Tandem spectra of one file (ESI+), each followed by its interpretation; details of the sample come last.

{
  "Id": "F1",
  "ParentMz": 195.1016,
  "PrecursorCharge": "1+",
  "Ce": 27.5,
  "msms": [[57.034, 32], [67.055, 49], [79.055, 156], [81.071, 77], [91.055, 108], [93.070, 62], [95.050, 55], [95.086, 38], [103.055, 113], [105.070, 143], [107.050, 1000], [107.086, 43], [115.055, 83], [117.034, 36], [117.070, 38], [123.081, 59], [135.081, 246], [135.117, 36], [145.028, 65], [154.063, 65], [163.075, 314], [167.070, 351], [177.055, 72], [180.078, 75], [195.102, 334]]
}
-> The ion is C11H15O3+.
Chance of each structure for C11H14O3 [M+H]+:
- 2,6-Dimethoxy-4-(1-propenyl)phenol, CC=Cc1cc(OC)c(O)c(OC)c1 (0.15)
- none of these (0.85)
Peak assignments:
- 195.102: C11H15O3+ precursor
- 167.070: C9H11O3+ (loss of C2H4)
- 163.075: C10H11O2+ (loss of CH4O)
- 135.081: C9H11O+ (loss of C2H4O2)
- 123.081: C8H11O+ (loss of C3H4O2)
- 115.055: C9H7+ (loss of C2H8O3)
- 107.086: C8H11+ (loss of C3H4O3)
- 107.050: C7H7O+ (loss of C4H8O2)
- 105.070: C8H9+ (loss of C3H6O3)
- 103.055: C8H7+ (loss of C3H8O3)
- 95.050: C6H7O+ (loss of C5H8O2)
- 93.070: C7H9+ (loss of C4H6O3)
- 91.055: C7H7+ (loss of C4H8O3)
- 81.071: C6H9+ (loss of C5H6O3)
- 79.055: C6H7+ (loss of C5H8O3)
- 67.055: C5H7+ (loss of C6H8O3)

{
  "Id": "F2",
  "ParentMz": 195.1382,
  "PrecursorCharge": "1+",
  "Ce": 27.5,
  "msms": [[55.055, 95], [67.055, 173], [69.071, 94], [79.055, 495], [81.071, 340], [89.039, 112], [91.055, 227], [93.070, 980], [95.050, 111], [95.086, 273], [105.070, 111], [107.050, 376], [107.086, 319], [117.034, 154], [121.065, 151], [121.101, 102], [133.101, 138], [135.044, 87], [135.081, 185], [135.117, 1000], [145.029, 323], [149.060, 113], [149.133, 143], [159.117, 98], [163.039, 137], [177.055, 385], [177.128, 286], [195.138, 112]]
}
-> The ion is C12H19O2+.
Peak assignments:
- 195.138: C12H19O2+ precursor
- 177.128: C12H17O+ (loss of H2O)
- 159.117: C12H15+ (loss of 2 H2O)
- 149.133: C11H17+ (loss of CH2O2)
- 135.117: C10H15+ (loss of C2H4O2)
- 135.081: C9H11O+ (loss of C3H8O)
- 133.101: C10H13+ (loss of C2H6O2)
- 121.101: C9H13+ (loss of C3H6O2)
- 121.065: C8H9O+ (loss of C4H10O)
- 107.086: C8H11+ (loss of C4H8O2)
- 107.050: C7H7O+ (loss of C5H12O)
- 105.070: C8H9+ (loss of C4H10O2)
- 95.086: C7H11+ (loss of C5H8O2)
- 95.050: C6H7O+ (loss of C6H12O)
- 93.070: C7H9+ (loss of C5H10O2)
- 91.055: C7H7+ (loss of C5H12O2)
- 89.039: C7H5+ (loss of C5H14O2)
- 81.071: C6H9+ (loss of C6H10O2)
- 79.055: C6H7+ (loss of C6H12O2)
- 69.071: C5H9+ (loss of C7H10O2)
- 67.055: C5H7+ (loss of C7H12O2)
- 55.055: C4H7+ (loss of C8H12O2)

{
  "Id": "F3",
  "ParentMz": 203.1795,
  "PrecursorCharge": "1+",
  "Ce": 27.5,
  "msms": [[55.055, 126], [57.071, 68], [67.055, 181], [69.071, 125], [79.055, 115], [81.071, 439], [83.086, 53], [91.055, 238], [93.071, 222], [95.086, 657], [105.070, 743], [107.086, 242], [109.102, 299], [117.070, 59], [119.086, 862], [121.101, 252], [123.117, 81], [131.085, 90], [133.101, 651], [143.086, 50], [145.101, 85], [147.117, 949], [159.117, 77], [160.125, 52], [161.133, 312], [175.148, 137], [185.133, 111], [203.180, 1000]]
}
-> The ion is C15H23+.
Peak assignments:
- 203.180: C15H23+ precursor
- 175.148: C13H19+ (loss of C2H4)
- 161.133: C12H17+ (loss of C3H6)
- 159.117: C12H15+ (loss of C3H8)
- 147.117: C11H15+ (loss of C4H8)
- 145.101: C11H13+ (loss of C4H10)
- 133.101: C10H13+ (loss of C5H10)
- 131.085: C10H11+ (loss of C5H12)
- 123.117: C9H15+ (loss of C6H8)
- 121.101: C9H13+ (loss of C6H10)
- 119.086: C9H11+ (loss of C6H12)
- 117.070: C9H9+ (loss of C6H14)
- 109.102: C8H13+ (loss of C7H10)
- 107.086: C8H11+ (loss of C7H12)
- 105.070: C8H9+ (loss of C7H14)
- 95.086: C7H11+ (loss of C8H12)
- 93.071: C7H9+ (loss of C8H14)
- 91.055: C7H7+ (loss of C8H16)
- 83.086: C6H11+ (loss of C9H12)
- 81.071: C6H9+ (loss of C9H14)
- 79.055: C6H7+ (loss of C9H16)
- 69.071: C5H9+ (loss of C10H14)
- 67.055: C5H7+ (loss of C10H16)
- 57.071: C4H9+ (loss of C11H14)
- 55.055: C4H7+ (loss of C11H16)

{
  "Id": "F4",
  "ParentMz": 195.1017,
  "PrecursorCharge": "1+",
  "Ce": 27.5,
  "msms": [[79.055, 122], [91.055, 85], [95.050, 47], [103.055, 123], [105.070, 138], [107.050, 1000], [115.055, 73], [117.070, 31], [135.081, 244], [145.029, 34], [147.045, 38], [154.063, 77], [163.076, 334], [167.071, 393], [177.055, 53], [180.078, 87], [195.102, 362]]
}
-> The ion is C11H15O3+.
Chance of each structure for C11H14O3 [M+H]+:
- 2,6-Dimethoxy-4-(1-propenyl)phenol, CC=Cc1cc(OC)c(O)c(OC)c1 (0.15)
- none of these (0.85)
Peak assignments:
- 195.102: C11H15O3+ precursor
- 167.071: C9H11O3+ (loss of C2H4)
- 163.076: C10H11O2+ (loss of CH4O)
- 135.081: C9H11O+ (loss of C2H4O2)
- 115.055: C9H7+ (loss of C2H8O3)
- 107.050: C7H7O+ (loss of C4H8O2)
- 105.070: C8H9+ (loss of C3H6O3)
- 103.055: C8H7+ (loss of C3H8O3)
- 95.050: C6H7O+ (loss of C5H8O2)
- 91.055: C7H7+ (loss of C4H8O3)
- 79.055: C6H7+ (loss of C5H8O3)

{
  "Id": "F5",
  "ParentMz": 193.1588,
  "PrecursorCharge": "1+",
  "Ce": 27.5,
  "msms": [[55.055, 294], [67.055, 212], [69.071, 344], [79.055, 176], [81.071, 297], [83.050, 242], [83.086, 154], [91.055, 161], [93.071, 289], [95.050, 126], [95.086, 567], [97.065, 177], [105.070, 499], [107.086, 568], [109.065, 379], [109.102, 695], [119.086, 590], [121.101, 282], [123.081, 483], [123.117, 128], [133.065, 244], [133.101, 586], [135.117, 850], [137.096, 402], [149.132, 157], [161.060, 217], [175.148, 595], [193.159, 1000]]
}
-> The ion is C13H21O+.
Chance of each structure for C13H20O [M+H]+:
- Ionone, CC(=O)C=CC1C(C)=CCCC1(C)C (0.12)
- none of these (0.88)
Peak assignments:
- 193.159: C13H21O+ precursor
- 175.148: C13H19+ (loss of H2O)
- 149.132: C11H17+ (loss of C2H4O)
- 137.096: C9H13O+ (loss of C4H8)
- 135.117: C10H15+ (loss of C3H6O)
- 133.101: C10H13+ (loss of C3H8O)
- 123.117: C9H15+ (loss of C4H6O)
- 123.081: C8H11O+ (loss of C5H10)
- 121.101: C9H13+ (loss of C4H8O)
- 119.086: C9H11+ (loss of C4H10O)
- 109.102: C8H13+ (loss of C5H8O)
- 109.065: C7H9O+ (loss of C6H12)
- 107.086: C8H11+ (loss of C5H10O)
- 105.070: C8H9+ (loss of C5H12O)
- 97.065: C6H9O+ (loss of C7H12)
- 95.086: C7H11+ (loss of C6H10O)
- 95.050: C6H7O+ (loss of C7H14)
- 93.071: C7H9+ (loss of C6H12O)
- 91.055: C7H7+ (loss of C6H14O)
- 83.086: C6H11+ (loss of C7H10O)
- 83.050: C5H7O+ (loss of C8H14)
- 81.071: C6H9+ (loss of C7H12O)
- 79.055: C6H7+ (loss of C7H14O)
- 69.071: C5H9+ (loss of C8H12O)
- 67.055: C5H7+ (loss of C8H14O)
- 55.055: C4H7+ (loss of C9H14O)

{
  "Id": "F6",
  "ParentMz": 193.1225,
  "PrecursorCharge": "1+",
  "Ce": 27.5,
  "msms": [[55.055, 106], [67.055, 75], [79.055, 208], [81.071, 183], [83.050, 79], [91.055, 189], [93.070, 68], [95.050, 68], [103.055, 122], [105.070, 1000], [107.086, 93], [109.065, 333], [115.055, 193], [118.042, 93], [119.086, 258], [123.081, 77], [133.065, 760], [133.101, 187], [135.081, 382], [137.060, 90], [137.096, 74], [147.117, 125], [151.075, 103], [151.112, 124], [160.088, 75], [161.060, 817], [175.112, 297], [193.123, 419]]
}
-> The ion is C12H17O2+.
Peak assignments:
- 193.123: C12H17O2+ precursor
- 175.112: C12H15O+ (loss of H2O)
- 151.112: C10H15O+ (loss of C2H2O)
- 151.075: C9H11O2+ (loss of C3H6)
- 147.117: C11H15+ (loss of CH2O2)
- 137.096: C9H13O+ (loss of C3H4O)
- 137.060: C8H9O2+ (loss of C4H8)
- 135.081: C9H11O+ (loss of C3H6O)
- 133.101: C10H13+ (loss of C2H4O2)
- 133.065: C9H9O+ (loss of C3H8O)
- 123.081: C8H11O+ (loss of C4H6O)
- 119.086: C9H11+ (loss of C3H6O2)
- 115.055: C9H7+ (loss of C3H10O2)
- 109.065: C7H9O+ (loss of C5H8O)
- 107.086: C8H11+ (loss of C4H6O2)
- 105.070: C8H9+ (loss of C4H8O2)
- 103.055: C8H7+ (loss of C4H10O2)
- 95.050: C6H7O+ (loss of C6H10O)
- 93.070: C7H9+ (loss of C5H8O2)
- 91.055: C7H7+ (loss of C5H10O2)
- 83.050: C5H7O+ (loss of C7H10O)
- 81.071: C6H9+ (loss of C6H8O2)
- 79.055: C6H7+ (loss of C6H10O2)
- 67.055: C5H7+ (loss of C7H10O2)
- 55.055: C4H7+ (loss of C8H10O2)

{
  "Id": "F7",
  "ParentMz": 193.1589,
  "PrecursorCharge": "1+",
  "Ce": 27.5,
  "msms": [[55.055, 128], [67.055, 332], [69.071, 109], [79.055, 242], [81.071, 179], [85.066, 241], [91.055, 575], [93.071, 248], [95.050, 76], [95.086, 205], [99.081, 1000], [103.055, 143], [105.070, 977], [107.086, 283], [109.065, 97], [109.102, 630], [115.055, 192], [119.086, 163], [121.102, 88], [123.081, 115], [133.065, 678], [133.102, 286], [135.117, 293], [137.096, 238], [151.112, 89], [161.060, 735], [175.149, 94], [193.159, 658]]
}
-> The ion is C13H21O+.
Peak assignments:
- 193.159: C13H21O+ precursor
- 175.149: C13H19+ (loss of H2O)
- 151.112: C10H15O+ (loss of C3H6)
- 137.096: C9H13O+ (loss of C4H8)
- 135.117: C10H15+ (loss of C3H6O)
- 133.102: C10H13+ (loss of C3H8O)
- 123.081: C8H11O+ (loss of C5H10)
- 121.102: C9H13+ (loss of C4H8O)
- 119.086: C9H11+ (loss of C4H10O)
- 109.102: C8H13+ (loss of C5H8O)
- 109.065: C7H9O+ (loss of C6H12)
- 107.086: C8H11+ (loss of C5H10O)
- 105.070: C8H9+ (loss of C5H12O)
- 103.055: C8H7+ (loss of C5H14O)
- 99.081: C6H11O+ (loss of C7H10)
- 95.086: C7H11+ (loss of C6H10O)
- 95.050: C6H7O+ (loss of C7H14)
- 93.071: C7H9+ (loss of C6H12O)
- 91.055: C7H7+ (loss of C6H14O)
- 85.066: C5H9O+ (loss of C8H12)
- 81.071: C6H9+ (loss of C7H12O)
- 79.055: C6H7+ (loss of C7H14O)
- 69.071: C5H9+ (loss of C8H12O)
- 67.055: C5H7+ (loss of C8H14O)
- 55.055: C4H7+ (loss of C9H14O)

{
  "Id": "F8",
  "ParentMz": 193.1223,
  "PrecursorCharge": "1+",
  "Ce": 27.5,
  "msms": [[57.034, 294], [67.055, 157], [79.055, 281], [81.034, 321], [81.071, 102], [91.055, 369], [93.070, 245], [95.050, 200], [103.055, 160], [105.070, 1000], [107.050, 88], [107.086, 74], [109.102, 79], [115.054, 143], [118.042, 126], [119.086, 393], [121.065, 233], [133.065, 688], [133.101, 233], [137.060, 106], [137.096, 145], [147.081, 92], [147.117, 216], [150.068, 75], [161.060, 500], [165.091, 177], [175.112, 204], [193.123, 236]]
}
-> The ion is C12H17O2+.
Peak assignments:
- 193.123: C12H17O2+ precursor
- 175.112: C12H15O+ (loss of H2O)
- 165.091: C10H13O2+ (loss of C2H4)
- 147.117: C11H15+ (loss of CH2O2)
- 147.081: C10H11O+ (loss of C2H6O)
- 137.096: C9H13O+ (loss of C3H4O)
- 137.060: C8H9O2+ (loss of C4H8)
- 133.101: C10H13+ (loss of C2H4O2)
- 133.065: C9H9O+ (loss of C3H8O)
- 121.065: C8H9O+ (loss of C4H8O)
- 119.086: C9H11+ (loss of C3H6O2)
- 118.042: C8H6O+•
- 115.054: C9H7+ (loss of C3H10O2)
- 109.102: C8H13+ (loss of C4H4O2)
- 107.086: C8H11+ (loss of C4H6O2)
- 107.050: C7H7O+ (loss of C5H10O)
- 105.070: C8H9+ (loss of C4H8O2)
- 103.055: C8H7+ (loss of C4H10O2)
- 95.050: C6H7O+ (loss of C6H10O)
- 93.070: C7H9+ (loss of C5H8O2)
- 91.055: C7H7+ (loss of C5H10O2)
- 81.071: C6H9+ (loss of C6H8O2)
- 81.034: C5H5O+ (loss of C7H12O)
- 79.055: C6H7+ (loss of C6H10O2)
- 67.055: C5H7+ (loss of C7H10O2)
- 57.034: C3H5O+ (loss of C9H12O)

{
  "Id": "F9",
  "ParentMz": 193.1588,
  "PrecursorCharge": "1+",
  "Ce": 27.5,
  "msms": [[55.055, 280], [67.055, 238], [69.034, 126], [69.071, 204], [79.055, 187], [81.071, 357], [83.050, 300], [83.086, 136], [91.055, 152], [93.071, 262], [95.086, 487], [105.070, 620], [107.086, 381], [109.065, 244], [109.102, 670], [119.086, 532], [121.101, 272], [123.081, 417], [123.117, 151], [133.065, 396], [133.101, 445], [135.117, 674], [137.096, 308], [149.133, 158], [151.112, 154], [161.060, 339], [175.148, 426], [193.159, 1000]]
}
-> The ion is C13H21O+.
Chance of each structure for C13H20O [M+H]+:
- Ionone, CC(=O)C=CC1C(C)=CCCC1(C)C (0.12)
- none of these (0.88)
Peak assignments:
- 193.159: C13H21O+ precursor
- 175.148: C13H19+ (loss of H2O)
- 151.112: C10H15O+ (loss of C3H6)
- 149.133: C11H17+ (loss of C2H4O)
- 137.096: C9H13O+ (loss of C4H8)
- 135.117: C10H15+ (loss of C3H6O)
- 133.101: C10H13+ (loss of C3H8O)
- 123.117: C9H15+ (loss of C4H6O)
- 123.081: C8H11O+ (loss of C5H10)
- 121.101: C9H13+ (loss of C4H8O)
- 119.086: C9H11+ (loss of C4H10O)
- 109.102: C8H13+ (loss of C5H8O)
- 109.065: C7H9O+ (loss of C6H12)
- 107.086: C8H11+ (loss of C5H10O)
- 105.070: C8H9+ (loss of C5H12O)
- 95.086: C7H11+ (loss of C6H10O)
- 93.071: C7H9+ (loss of C6H12O)
- 91.055: C7H7+ (loss of C6H14O)
- 83.086: C6H11+ (loss of C7H10O)
- 83.050: C5H7O+ (loss of C8H14)
- 81.071: C6H9+ (loss of C7H12O)
- 79.055: C6H7+ (loss of C7H14O)
- 69.071: C5H9+ (loss of C8H12O)
- 69.034: C4H5O+ (loss of C9H16)
- 67.055: C5H7+ (loss of C8H14O)
- 55.055: C4H7+ (loss of C9H14O)

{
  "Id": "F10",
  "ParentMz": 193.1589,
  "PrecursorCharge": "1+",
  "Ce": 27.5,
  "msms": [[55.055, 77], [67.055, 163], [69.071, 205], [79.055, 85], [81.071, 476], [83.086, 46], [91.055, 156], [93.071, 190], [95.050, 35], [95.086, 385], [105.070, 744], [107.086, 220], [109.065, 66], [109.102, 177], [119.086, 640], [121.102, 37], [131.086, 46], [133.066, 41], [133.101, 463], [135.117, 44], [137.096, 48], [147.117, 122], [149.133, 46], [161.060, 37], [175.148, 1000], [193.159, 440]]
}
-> The ion is C13H21O+.
Peak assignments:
- 193.159: C13H21O+ precursor
- 175.148: C13H19+ (loss of H2O)
- 149.133: C11H17+ (loss of C2H4O)
- 147.117: C11H15+ (loss of C2H6O)
- 137.096: C9H13O+ (loss of C4H8)
- 135.117: C10H15+ (loss of C3H6O)
- 133.101: C10H13+ (loss of C3H8O)
- 131.086: C10H11+ (loss of C3H10O)
- 119.086: C9H11+ (loss of C4H10O)
- 109.102: C8H13+ (loss of C5H8O)
- 109.065: C7H9O+ (loss of C6H12)
- 107.086: C8H11+ (loss of C5H10O)
- 105.070: C8H9+ (loss of C5H12O)
- 95.086: C7H11+ (loss of C6H10O)
- 93.071: C7H9+ (loss of C6H12O)
- 91.055: C7H7+ (loss of C6H14O)
- 83.086: C6H11+ (loss of C7H10O)
- 81.071: C6H9+ (loss of C7H12O)
- 79.055: C6H7+ (loss of C7H14O)
- 69.071: C5H9+ (loss of C8H12O)
- 67.055: C5H7+ (loss of C8H14O)
- 55.055: C4H7+ (loss of C9H14O)

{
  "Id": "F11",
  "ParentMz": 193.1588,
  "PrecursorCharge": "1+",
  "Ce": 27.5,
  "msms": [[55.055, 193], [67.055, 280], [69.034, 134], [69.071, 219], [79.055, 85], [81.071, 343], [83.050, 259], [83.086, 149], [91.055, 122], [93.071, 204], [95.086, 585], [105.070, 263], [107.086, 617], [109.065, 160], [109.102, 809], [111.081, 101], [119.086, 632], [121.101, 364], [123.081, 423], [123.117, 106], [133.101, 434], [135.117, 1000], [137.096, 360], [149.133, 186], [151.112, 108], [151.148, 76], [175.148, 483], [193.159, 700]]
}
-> The ion is C13H21O+.
Chance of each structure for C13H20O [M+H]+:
- Ionone, CC(=O)C=CC1C(C)=CCCC1(C)C (0.12)
- none of these (0.88)
Peak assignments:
- 193.159: C13H21O+ precursor
- 175.148: C13H19+ (loss of H2O)
- 151.148: C11H19+ (loss of C2H2O)
- 151.112: C10H15O+ (loss of C3H6)
- 149.133: C11H17+ (loss of C2H4O)
- 137.096: C9H13O+ (loss of C4H8)
- 135.117: C10H15+ (loss of C3H6O)
- 133.101: C10H13+ (loss of C3H8O)
- 123.117: C9H15+ (loss of C4H6O)
- 123.081: C8H11O+ (loss of C5H10)
- 121.101: C9H13+ (loss of C4H8O)
- 119.086: C9H11+ (loss of C4H10O)
- 111.081: C7H11O+ (loss of C6H10)
- 109.102: C8H13+ (loss of C5H8O)
- 109.065: C7H9O+ (loss of C6H12)
- 107.086: C8H11+ (loss of C5H10O)
- 105.070: C8H9+ (loss of C5H12O)
- 95.086: C7H11+ (loss of C6H10O)
- 93.071: C7H9+ (loss of C6H12O)
- 91.055: C7H7+ (loss of C6H14O)
- 83.086: C6H11+ (loss of C7H10O)
- 83.050: C5H7O+ (loss of C8H14)
- 81.071: C6H9+ (loss of C7H12O)
- 79.055: C6H7+ (loss of C7H14O)
- 69.071: C5H9+ (loss of C8H12O)
- 69.034: C4H5O+ (loss of C9H16)
- 67.055: C5H7+ (loss of C8H14O)
- 55.055: C4H7+ (loss of C9H14O)

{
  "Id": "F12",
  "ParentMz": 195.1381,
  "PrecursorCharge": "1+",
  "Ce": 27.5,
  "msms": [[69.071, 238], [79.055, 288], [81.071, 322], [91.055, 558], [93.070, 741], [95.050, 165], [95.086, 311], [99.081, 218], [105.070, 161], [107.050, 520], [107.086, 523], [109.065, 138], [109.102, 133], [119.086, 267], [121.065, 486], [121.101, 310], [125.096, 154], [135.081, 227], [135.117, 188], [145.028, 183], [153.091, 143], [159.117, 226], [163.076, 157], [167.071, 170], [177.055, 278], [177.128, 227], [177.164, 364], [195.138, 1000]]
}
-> The ion is C12H19O2+.
Peak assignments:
- 195.138: C12H19O2+ precursor
- 177.128: C12H17O+ (loss of H2O)
- 159.117: C12H15+ (loss of 2 H2O)
- 153.091: C9H13O2+ (loss of C3H6)
- 135.117: C10H15+ (loss of C2H4O2)
- 135.081: C9H11O+ (loss of C3H8O)
- 125.096: C8H13O+ (loss of C4H6O)
- 121.101: C9H13+ (loss of C3H6O2)
- 121.065: C8H9O+ (loss of C4H10O)
- 119.086: C9H11+ (loss of C3H8O2)
- 109.102: C8H13+ (loss of C4H6O2)
- 109.065: C7H9O+ (loss of C5H10O)
- 107.086: C8H11+ (loss of C4H8O2)
- 107.050: C7H7O+ (loss of C5H12O)
- 105.070: C8H9+ (loss of C4H10O2)
- 99.081: C6H11O+ (loss of C6H8O)
- 95.086: C7H11+ (loss of C5H8O2)
- 95.050: C6H7O+ (loss of C6H12O)
- 93.070: C7H9+ (loss of C5H10O2)
- 91.055: C7H7+ (loss of C5H12O2)
- 81.071: C6H9+ (loss of C6H10O2)
- 79.055: C6H7+ (loss of C6H12O2)
- 69.071: C5H9+ (loss of C7H10O2)

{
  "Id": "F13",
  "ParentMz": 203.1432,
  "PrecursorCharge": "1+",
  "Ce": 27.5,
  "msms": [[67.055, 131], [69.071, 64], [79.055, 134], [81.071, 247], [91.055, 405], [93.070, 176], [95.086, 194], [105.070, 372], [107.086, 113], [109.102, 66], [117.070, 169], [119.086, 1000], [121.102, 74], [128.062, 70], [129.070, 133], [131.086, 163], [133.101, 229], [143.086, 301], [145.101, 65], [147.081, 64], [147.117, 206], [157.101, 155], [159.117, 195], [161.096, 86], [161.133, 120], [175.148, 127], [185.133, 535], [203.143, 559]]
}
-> Level 3: related to the [M+H-H2O]+ ion of 3-(2-methylpropyl)-3a,4,5,6-tetrahydro-2-benzofuran-1(3h)-one, CC(C)CC1OC(=O)C2=CCCCC21, with +C2H2 (+26.0157 Da). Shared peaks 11, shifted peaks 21. Ion formula C14H19O+. Reads as C2H2 more (two carbons and a double bond). The scaffold is a hypothesis.
Peak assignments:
- 203.143: C14H19O+ precursor
- 185.133: C14H17+ (loss of H2O)
- 175.148: C13H19+ (loss of CO)
- 161.133: C12H17+ (loss of C2H2O)
- 161.096: C11H13O+ (loss of C3H6)
- 159.117: C12H15+ (loss of C2H4O)
- 157.101: C12H13+ (loss of C2H6O)
- 147.117: C11H15+ (loss of C3H4O)
- 147.081: C10H11O+ (loss of C4H8)
- 145.101: C11H13+ (loss of C3H6O)
- 143.086: C11H11+ (loss of C3H8O)
- 133.101: C10H13+ (loss of C4H6O)
- 131.086: C10H11+ (loss of C4H8O)
- 129.070: C10H9+ (loss of C4H10O)
- 121.102: C9H13+ (loss of C5H6O)
- 119.086: C9H11+ (loss of C5H8O)
- 117.070: C9H9+ (loss of C5H10O)
- 109.102: C8H13+ (loss of C6H6O)
- 107.086: C8H11+ (loss of C6H8O)
- 105.070: C8H9+ (loss of C6H10O)
- 95.086: C7H11+ (loss of C7H8O)
- 93.070: C7H9+ (loss of C7H10O)
- 91.055: C7H7+ (loss of C7H12O)
- 81.071: C6H9+ (loss of C8H10O)
- 79.055: C6H7+ (loss of C8H12O)
- 69.071: C5H9+ (loss of C9H10O)
- 67.055: C5H7+ (loss of C9H12O)

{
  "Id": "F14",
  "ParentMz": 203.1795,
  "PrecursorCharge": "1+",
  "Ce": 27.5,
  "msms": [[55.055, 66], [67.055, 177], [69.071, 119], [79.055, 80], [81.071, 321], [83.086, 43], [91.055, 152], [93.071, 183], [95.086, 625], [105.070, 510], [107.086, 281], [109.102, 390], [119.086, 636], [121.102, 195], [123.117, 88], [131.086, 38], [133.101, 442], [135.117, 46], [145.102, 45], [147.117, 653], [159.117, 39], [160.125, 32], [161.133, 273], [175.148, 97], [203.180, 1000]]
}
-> The ion is C15H23+.
Peak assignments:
- 203.180: C15H23+ precursor
- 175.148: C13H19+ (loss of C2H4)
- 161.133: C12H17+ (loss of C3H6)
- 159.117: C12H15+ (loss of C3H8)
- 147.117: C11H15+ (loss of C4H8)
- 145.102: C11H13+ (loss of C4H10)
- 135.117: C10H15+ (loss of C5H8)
- 133.101: C10H13+ (loss of C5H10)
- 131.086: C10H11+ (loss of C5H12)
- 123.117: C9H15+ (loss of C6H8)
- 121.102: C9H13+ (loss of C6H10)
- 119.086: C9H11+ (loss of C6H12)
- 109.102: C8H13+ (loss of C7H10)
- 107.086: C8H11+ (loss of C7H12)
- 105.070: C8H9+ (loss of C7H14)
- 95.086: C7H11+ (loss of C8H12)
- 93.071: C7H9+ (loss of C8H14)
- 91.055: C7H7+ (loss of C8H16)
- 83.086: C6H11+ (loss of C9H12)
- 81.071: C6H9+ (loss of C9H14)
- 79.055: C6H7+ (loss of C9H16)
- 69.071: C5H9+ (loss of C10H14)
- 67.055: C5H7+ (loss of C10H16)
- 55.055: C4H7+ (loss of C11H16)

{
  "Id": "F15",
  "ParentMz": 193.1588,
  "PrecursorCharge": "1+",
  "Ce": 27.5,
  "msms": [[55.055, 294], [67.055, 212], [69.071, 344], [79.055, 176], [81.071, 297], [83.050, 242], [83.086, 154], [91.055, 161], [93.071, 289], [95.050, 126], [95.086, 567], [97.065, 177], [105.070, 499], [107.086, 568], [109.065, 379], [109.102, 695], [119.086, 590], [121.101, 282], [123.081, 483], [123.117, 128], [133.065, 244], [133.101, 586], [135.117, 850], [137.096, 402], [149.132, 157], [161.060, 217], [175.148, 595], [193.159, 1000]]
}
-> The ion is C13H21O+.
Chance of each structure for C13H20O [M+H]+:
- Ionone, CC(=O)C=CC1C(C)=CCCC1(C)C (0.12)
- none of these (0.88)
Peak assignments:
- 193.159: C13H21O+ precursor
- 175.148: C13H19+ (loss of H2O)
- 149.132: C11H17+ (loss of C2H4O)
- 137.096: C9H13O+ (loss of C4H8)
- 135.117: C10H15+ (loss of C3H6O)
- 133.101: C10H13+ (loss of C3H8O)
- 123.117: C9H15+ (loss of C4H6O)
- 123.081: C8H11O+ (loss of C5H10)
- 121.101: C9H13+ (loss of C4H8O)
- 119.086: C9H11+ (loss of C4H10O)
- 109.102: C8H13+ (loss of C5H8O)
- 109.065: C7H9O+ (loss of C6H12)
- 107.086: C8H11+ (loss of C5H10O)
- 105.070: C8H9+ (loss of C5H12O)
- 97.065: C6H9O+ (loss of C7H12)
- 95.086: C7H11+ (loss of C6H10O)
- 95.050: C6H7O+ (loss of C7H14)
- 93.071: C7H9+ (loss of C6H12O)
- 91.055: C7H7+ (loss of C6H14O)
- 83.086: C6H11+ (loss of C7H10O)
- 83.050: C5H7O+ (loss of C8H14)
- 81.071: C6H9+ (loss of C7H12O)
- 79.055: C6H7+ (loss of C7H14O)
- 69.071: C5H9+ (loss of C8H12O)
- 67.055: C5H7+ (loss of C8H14O)
- 55.055: C4H7+ (loss of C9H14O)

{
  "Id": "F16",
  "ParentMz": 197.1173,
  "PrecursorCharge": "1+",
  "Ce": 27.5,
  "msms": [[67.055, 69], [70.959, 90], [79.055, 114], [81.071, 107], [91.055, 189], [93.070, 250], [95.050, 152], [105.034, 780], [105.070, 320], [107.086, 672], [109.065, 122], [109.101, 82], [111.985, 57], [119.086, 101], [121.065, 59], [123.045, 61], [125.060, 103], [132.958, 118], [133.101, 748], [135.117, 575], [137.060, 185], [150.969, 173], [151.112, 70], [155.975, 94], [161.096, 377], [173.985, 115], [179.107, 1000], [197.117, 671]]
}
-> Level 3: C11H16O3 | [M+H]+ | Loliolide or isomer | CC1(C)CC(O)CC2(C)OC(=O)C=C12. Compound class: Organoheterocyclic compounds / Benzofurans. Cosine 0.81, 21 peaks.
Peak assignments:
- 197.117: C11H17O3+ precursor
- 179.107: C11H15O2+ (loss of H2O)
- 161.096: C11H13O+ (loss of 2 H2O)
- 151.112: C10H15O+ (loss of CH2O2)
- 137.060: C8H9O2+ (loss of C3H8O)
- 135.117: C10H15+ (loss of CH2O3)
- 133.101: C10H13+ (loss of CH2O2 + H2O)
- 123.045: C7H7O2+ (loss of C4H10O)
- 121.065: C8H9O+ (loss of C3H8O2)
- 119.086: C9H11+ (loss of C2H6O3)
- 109.101: C8H13+ (loss of C3H4O3)
- 109.065: C7H9O+ (loss of C4H8O2)
- 107.086: C8H11+ (loss of C3H6O3)
- 105.070: C8H9+ (loss of C3H8O3)
- 95.050: C6H7O+ (loss of C5H10O2)
- 93.070: C7H9+ (loss of C4H8O3)
- 91.055: C7H7+ (loss of C4H10O3)
- 81.071: C6H9+ (loss of C5H8O3)
- 79.055: C6H7+ (loss of C5H10O3)

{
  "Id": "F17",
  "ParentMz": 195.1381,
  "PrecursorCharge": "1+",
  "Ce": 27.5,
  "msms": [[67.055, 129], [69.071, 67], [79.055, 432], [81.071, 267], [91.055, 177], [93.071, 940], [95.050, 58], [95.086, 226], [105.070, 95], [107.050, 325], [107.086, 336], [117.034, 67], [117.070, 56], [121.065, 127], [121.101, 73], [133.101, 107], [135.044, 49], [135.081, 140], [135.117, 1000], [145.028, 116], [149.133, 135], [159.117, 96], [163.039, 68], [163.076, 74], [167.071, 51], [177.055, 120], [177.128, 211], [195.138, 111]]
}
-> The ion is C12H19O2+.
Peak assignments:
- 195.138: C12H19O2+ precursor
- 177.128: C12H17O+ (loss of H2O)
- 159.117: C12H15+ (loss of 2 H2O)
- 149.133: C11H17+ (loss of CH2O2)
- 135.117: C10H15+ (loss of C2H4O2)
- 135.081: C9H11O+ (loss of C3H8O)
- 133.101: C10H13+ (loss of C2H6O2)
- 121.101: C9H13+ (loss of C3H6O2)
- 121.065: C8H9O+ (loss of C4H10O)
- 117.070: C9H9+ (loss of C3H10O2)
- 107.086: C8H11+ (loss of C4H8O2)
- 107.050: C7H7O+ (loss of C5H12O)
- 105.070: C8H9+ (loss of C4H10O2)
- 95.086: C7H11+ (loss of C5H8O2)
- 95.050: C6H7O+ (loss of C6H12O)
- 93.071: C7H9+ (loss of C5H10O2)
- 91.055: C7H7+ (loss of C5H12O2)
- 81.071: C6H9+ (loss of C6H10O2)
- 79.055: C6H7+ (loss of C6H12O2)
- 69.071: C5H9+ (loss of C7H10O2)
- 67.055: C5H7+ (loss of C7H12O2)

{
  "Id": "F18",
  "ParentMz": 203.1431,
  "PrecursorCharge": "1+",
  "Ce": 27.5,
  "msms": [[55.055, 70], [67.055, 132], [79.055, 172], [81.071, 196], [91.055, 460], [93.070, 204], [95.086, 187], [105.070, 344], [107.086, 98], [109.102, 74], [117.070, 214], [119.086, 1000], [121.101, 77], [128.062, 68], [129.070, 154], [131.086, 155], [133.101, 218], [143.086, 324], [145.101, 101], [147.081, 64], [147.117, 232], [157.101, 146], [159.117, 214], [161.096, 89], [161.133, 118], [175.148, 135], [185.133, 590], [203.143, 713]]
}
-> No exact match. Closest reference: 3-(2-methylpropyl)-3a,4,5,6-tetrahydro-2-benzofuran-1(3h)-one, CC(C)CC1OC(=O)C2=CCCCC21 ([M+H-H2O]+ 177.1274), shifted by +26.0157 (+C2H2). (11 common, 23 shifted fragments) That gives C14H19O+. Probably C2H2 more (two carbons and a double bond); the site is not known. The formula is firmer than the structure.
Peak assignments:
- 203.143: C14H19O+ precursor
- 185.133: C14H17+ (loss of H2O)
- 175.148: C13H19+ (loss of CO)
- 161.133: C12H17+ (loss of C2H2O)
- 161.096: C11H13O+ (loss of C3H6)
- 159.117: C12H15+ (loss of C2H4O)
- 157.101: C12H13+ (loss of C2H6O)
- 147.117: C11H15+ (loss of C3H4O)
- 147.081: C10H11O+ (loss of C4H8)
- 145.101: C11H13+ (loss of C3H6O)
- 143.086: C11H11+ (loss of C3H8O)
- 133.101: C10H13+ (loss of C4H6O)
- 131.086: C10H11+ (loss of C4H8O)
- 129.070: C10H9+ (loss of C4H10O)
- 121.101: C9H13+ (loss of C5H6O)
- 119.086: C9H11+ (loss of C5H8O)
- 117.070: C9H9+ (loss of C5H10O)
- 109.102: C8H13+ (loss of C6H6O)
- 107.086: C8H11+ (loss of C6H8O)
- 105.070: C8H9+ (loss of C6H10O)
- 95.086: C7H11+ (loss of C7H8O)
- 93.070: C7H9+ (loss of C7H10O)
- 91.055: C7H7+ (loss of C7H12O)
- 81.071: C6H9+ (loss of C8H10O)
- 79.055: C6H7+ (loss of C8H12O)
- 67.055: C5H7+ (loss of C9H12O)
- 55.055: C4H7+ (loss of C10H12O)

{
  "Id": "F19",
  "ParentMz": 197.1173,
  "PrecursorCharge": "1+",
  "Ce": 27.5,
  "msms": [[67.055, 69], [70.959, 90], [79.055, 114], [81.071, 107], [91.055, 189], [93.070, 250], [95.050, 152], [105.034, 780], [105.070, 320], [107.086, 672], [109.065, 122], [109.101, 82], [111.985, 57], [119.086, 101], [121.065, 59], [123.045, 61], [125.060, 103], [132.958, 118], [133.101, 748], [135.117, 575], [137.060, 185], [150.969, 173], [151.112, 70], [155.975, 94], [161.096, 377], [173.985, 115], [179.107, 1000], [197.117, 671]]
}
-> [M+H]+ of C11H16O3. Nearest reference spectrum Loliolide, O1C(=O)C=C2C(C)(C)CC(O)CC12C; the fit is partial, so an isomer is as likely. Compound class: Benzofurans. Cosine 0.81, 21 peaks.
Peak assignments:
- 197.117: C11H17O3+ precursor
- 179.107: C11H15O2+ (loss of H2O)
- 161.096: C11H13O+ (loss of 2 H2O)
- 151.112: C10H15O+ (loss of CH2O2)
- 137.060: C8H9O2+ (loss of C3H8O)
- 135.117: C10H15+ (loss of CH2O3)
- 133.101: C10H13+ (loss of CH2O2 + H2O)
- 123.045: C7H7O2+ (loss of C4H10O)
- 121.065: C8H9O+ (loss of C3H8O2)
- 119.086: C9H11+ (loss of C2H6O3)
- 109.101: C8H13+ (loss of C3H4O3)
- 109.065: C7H9O+ (loss of C4H8O2)
- 107.086: C8H11+ (loss of C3H6O3)
- 105.070: C8H9+ (loss of C3H8O3)
- 95.050: C6H7O+ (loss of C5H10O2)
- 93.070: C7H9+ (loss of C4H8O3)
- 91.055: C7H7+ (loss of C4H10O3)
- 81.071: C6H9+ (loss of C5H8O3)
- 79.055: C6H7+ (loss of C5H10O3)

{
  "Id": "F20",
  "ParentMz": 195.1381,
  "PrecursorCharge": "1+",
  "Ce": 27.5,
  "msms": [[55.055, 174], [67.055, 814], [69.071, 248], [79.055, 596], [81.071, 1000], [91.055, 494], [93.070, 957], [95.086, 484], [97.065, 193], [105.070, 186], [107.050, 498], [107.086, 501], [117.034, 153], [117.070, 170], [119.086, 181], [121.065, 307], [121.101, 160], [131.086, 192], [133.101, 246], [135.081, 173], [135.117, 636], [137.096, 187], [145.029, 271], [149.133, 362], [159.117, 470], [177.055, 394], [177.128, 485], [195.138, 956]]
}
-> The ion is C12H19O2+.
Peak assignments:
- 195.138: C12H19O2+ precursor
- 177.128: C12H17O+ (loss of H2O)
- 159.117: C12H15+ (loss of 2 H2O)
- 149.133: C11H17+ (loss of CH2O2)
- 137.096: C9H13O+ (loss of C3H6O)
- 135.117: C10H15+ (loss of C2H4O2)
- 135.081: C9H11O+ (loss of C3H8O)
- 133.101: C10H13+ (loss of C2H6O2)
- 131.086: C10H11+ (loss of C2H8O2)
- 121.101: C9H13+ (loss of C3H6O2)
- 121.065: C8H9O+ (loss of C4H10O)
- 119.086: C9H11+ (loss of C3H8O2)
- 117.070: C9H9+ (loss of C3H10O2)
- 107.086: C8H11+ (loss of C4H8O2)
- 107.050: C7H7O+ (loss of C5H12O)
- 105.070: C8H9+ (loss of C4H10O2)
- 97.065: C6H9O+ (loss of C6H10O)
- 95.086: C7H11+ (loss of C5H8O2)
- 93.070: C7H9+ (loss of C5H10O2)
- 91.055: C7H7+ (loss of C5H12O2)
- 81.071: C6H9+ (loss of C6H10O2)
- 79.055: C6H7+ (loss of C6H12O2)
- 69.071: C5H9+ (loss of C7H10O2)
- 67.055: C5H7+ (loss of C7H12O2)
- 55.055: C4H7+ (loss of C8H12O2)

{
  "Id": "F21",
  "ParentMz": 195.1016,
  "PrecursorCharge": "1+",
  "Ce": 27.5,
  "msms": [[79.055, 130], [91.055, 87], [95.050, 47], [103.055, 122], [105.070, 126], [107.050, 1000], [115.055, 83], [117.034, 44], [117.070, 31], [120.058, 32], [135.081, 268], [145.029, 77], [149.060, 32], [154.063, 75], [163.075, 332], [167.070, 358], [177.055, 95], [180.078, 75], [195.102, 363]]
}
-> The ion is C11H15O3+.
Peak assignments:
- 195.102: C11H15O3+ precursor
- 167.070: C9H11O3+ (loss of C2H4)
- 163.075: C10H11O2+ (loss of CH4O)
- 135.081: C9H11O+ (loss of C2H4O2)
- 117.034: C8H5O+ (loss of C3H10O2)
- 115.055: C9H7+ (loss of C2H8O3)
- 107.050: C7H7O+ (loss of C4H8O2)
- 105.070: C8H9+ (loss of C3H6O3)
- 103.055: C8H7+ (loss of C3H8O3)
- 95.050: C6H7O+ (loss of C5H8O2)
- 91.055: C7H7+ (loss of C4H8O3)
- 79.055: C6H7+ (loss of C5H8O3)

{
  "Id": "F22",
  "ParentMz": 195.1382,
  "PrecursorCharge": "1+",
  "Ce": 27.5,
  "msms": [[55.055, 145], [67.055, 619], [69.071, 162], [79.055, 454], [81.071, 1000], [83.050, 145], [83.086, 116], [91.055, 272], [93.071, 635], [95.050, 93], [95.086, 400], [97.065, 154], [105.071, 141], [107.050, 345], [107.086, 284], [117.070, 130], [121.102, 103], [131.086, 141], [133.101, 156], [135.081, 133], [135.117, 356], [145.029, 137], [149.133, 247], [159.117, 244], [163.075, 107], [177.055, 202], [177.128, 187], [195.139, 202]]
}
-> The ion is C12H19O2+.
Peak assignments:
- 195.139: C12H19O2+ precursor
- 177.128: C12H17O+ (loss of H2O)
- 159.117: C12H15+ (loss of 2 H2O)
- 149.133: C11H17+ (loss of CH2O2)
- 135.117: C10H15+ (loss of C2H4O2)
- 135.081: C9H11O+ (loss of C3H8O)
- 133.101: C10H13+ (loss of C2H6O2)
- 131.086: C10H11+ (loss of C2H8O2)
- 121.102: C9H13+ (loss of C3H6O2)
- 117.070: C9H9+ (loss of C3H10O2)
- 107.086: C8H11+ (loss of C4H8O2)
- 107.050: C7H7O+ (loss of C5H12O)
- 105.071: C8H9+ (loss of C4H10O2)
- 97.065: C6H9O+ (loss of C6H10O)
- 95.086: C7H11+ (loss of C5H8O2)
- 95.050: C6H7O+ (loss of C6H12O)
- 93.071: C7H9+ (loss of C5H10O2)
- 91.055: C7H7+ (loss of C5H12O2)
- 83.086: C6H11+ (loss of C6H8O2)
- 83.050: C5H7O+ (loss of C7H12O)
- 81.071: C6H9+ (loss of C6H10O2)
- 79.055: C6H7+ (loss of C6H12O2)
- 69.071: C5H9+ (loss of C7H10O2)
- 67.055: C5H7+ (loss of C7H12O2)
- 55.055: C4H7+ (loss of C8H12O2)

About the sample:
Organism listed for the study: Syzygium hancei
Instrument: Q Exactive
Study: Reference metabolome of Syzygium hancei, several tissues, redundant spectra removed
